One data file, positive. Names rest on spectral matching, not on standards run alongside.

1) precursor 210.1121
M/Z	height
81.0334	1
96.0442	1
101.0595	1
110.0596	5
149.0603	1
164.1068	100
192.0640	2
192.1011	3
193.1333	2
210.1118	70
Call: C11H16NO3+; most likely C11H15NO3 as [M+H]+. No structure assigned. Likely class: Carboxylic acids and derivatives. tR 439 s.
Ranked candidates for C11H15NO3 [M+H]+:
  2-(2-hydroxyethylamino)-3-phenylpropanoic acid, O=C(O)C(Cc1ccccc1)NCCO (0.26)
  2-(2-hydroxyanilino)-3-methylbutanoic acid, CC(C)C(Nc1ccccc1O)C(=O)O (0.04)
  other (0.70)
Peaks:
  210.1118 = precursor
  164.1068 = C10H14NO+
  110.0596 = C6H8NO+

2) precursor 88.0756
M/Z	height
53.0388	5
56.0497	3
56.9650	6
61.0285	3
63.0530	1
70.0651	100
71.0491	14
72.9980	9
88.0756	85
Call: Composition C4H10NO+; not identified further. May be an in-source fragment. tR 433 s.
Peaks:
  88.0756 = precursor
  71.0491 = C4H7O+
  70.0651 = C4H8N+
  53.0388 = C4H5+

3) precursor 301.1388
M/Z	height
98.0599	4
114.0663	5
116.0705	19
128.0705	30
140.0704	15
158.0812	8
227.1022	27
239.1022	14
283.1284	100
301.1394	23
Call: C13H21N2O6+; most likely C13H20N2O6 as [M+H]+. No structure assigned. Likely class: Carboxylic acids and derivatives. tR 441 s.
Ranked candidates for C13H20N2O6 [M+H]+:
  O=C(O)C1CCCN1C(=O)C1CCC(=O)N1CC(O)CO (in silico) (0.12)
  other (0.88)
Peaks:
  301.1394 = precursor
  283.1284 = C13H19N2O5+
  239.1022 = C11H15N2O4+
  227.1022 = C10H15N2O4+
  158.0812 = C7H12NO3+
  140.0704 = C7H10NO2+
  128.0705 = C6H10NO2+
  116.0705 = C5H10NO2+
  98.0599 = C5H8NO+

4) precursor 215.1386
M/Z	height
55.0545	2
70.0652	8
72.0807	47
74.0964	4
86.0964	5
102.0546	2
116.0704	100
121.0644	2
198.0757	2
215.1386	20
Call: [M+H]+, C10H18N2O3, CC(C)C(N)C(=O)N1CCCC1C(=O)O, Valylproline [level 2]. Belongs to Organic acids and derivatives > Carboxylic acids and derivatives. tR 435 s.
Peaks:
  215.1386 = precursor
  116.0704 = C5H10NO2+ from *N1CCCC1C(=O)O
  86.0964 = C5H12N+
  72.0807 = C4H10N+ valine immonium
  70.0652 = C4H8N+ pyrrolinium (proline/pyrrolidine immonium)
  55.0545 = C4H7+

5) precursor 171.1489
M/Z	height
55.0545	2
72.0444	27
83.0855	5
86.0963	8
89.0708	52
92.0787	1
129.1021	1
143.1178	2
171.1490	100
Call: C9H19N2O+; most likely C9H18N2O as [M+H]+. No structure assigned. tR 439 s.
Ranked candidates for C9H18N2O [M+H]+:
  3-Cyclohexyl-1,1-dimethylurea, CN(C)C(=O)NC1CCCCC1 (0.28)
  other (0.72)
Peaks:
  171.1490 = precursor
  143.1178 = C7H15N2O+
  89.0708 = C3H9N2O+
  86.0963 = C5H12N+
  83.0855 = C6H11+
  72.0444 = C3H6NO+

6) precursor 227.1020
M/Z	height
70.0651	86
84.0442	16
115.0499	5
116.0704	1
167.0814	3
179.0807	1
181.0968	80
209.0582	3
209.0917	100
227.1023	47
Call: Composition C10H15N2O4+; not identified further. Likely class: Carboxylic acids and derivatives. tR 434 s.
Peaks:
  227.1023 = precursor
  209.0917 = C10H13N2O3+
  181.0968 = C9H13N2O2+
  115.0499 = C4H7N2O2+
  84.0442 = C4H6NO+
  70.0651 = C4H8N+

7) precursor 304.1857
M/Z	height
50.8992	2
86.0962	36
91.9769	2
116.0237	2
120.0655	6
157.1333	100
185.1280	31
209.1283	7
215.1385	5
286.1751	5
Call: C13H26N3O5+; most likely C13H25N3O5 as [M+H]+. No structure assigned. Likely class: Polypeptides. tR 434 s.
Peaks:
  286.1751 = C13H24N3O4+
  215.1385 = C10H19N2O3+
  209.1283 = C11H17N2O2+
  185.1280 = C9H17N2O2+
  157.1333 = C8H17N2O+
  120.0655 = C4H10NO3+
  86.0962 = C5H12N+

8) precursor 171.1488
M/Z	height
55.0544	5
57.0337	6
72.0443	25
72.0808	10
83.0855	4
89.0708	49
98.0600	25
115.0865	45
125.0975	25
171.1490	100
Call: C9H19N2O+; most likely C9H18N2O as [M+H]+. No structure assigned. tR 433 s.
Ranked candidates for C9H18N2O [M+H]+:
  3-Cyclohexyl-1,1-dimethylurea, CN(C)C(=O)NC1CCCCC1 (0.12)
  other (0.88)
Peaks:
  171.1490 = precursor
  115.0865 = C5H11N2O+
  98.0600 = C5H8NO+
  89.0708 = C3H9N2O+
  83.0855 = C6H11+
  72.0808 = C4H10N+
  72.0443 = C3H6NO+
  57.0337 = C3H5O+
  55.0544 = C4H7+

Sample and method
Organism or sample type: Homo sapiens
Preparation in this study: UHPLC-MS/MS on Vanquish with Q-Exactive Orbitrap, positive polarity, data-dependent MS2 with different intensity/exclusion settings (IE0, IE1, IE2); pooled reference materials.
Treatment: omnivore diet
Extract: lyophilized
Material: stool
Method: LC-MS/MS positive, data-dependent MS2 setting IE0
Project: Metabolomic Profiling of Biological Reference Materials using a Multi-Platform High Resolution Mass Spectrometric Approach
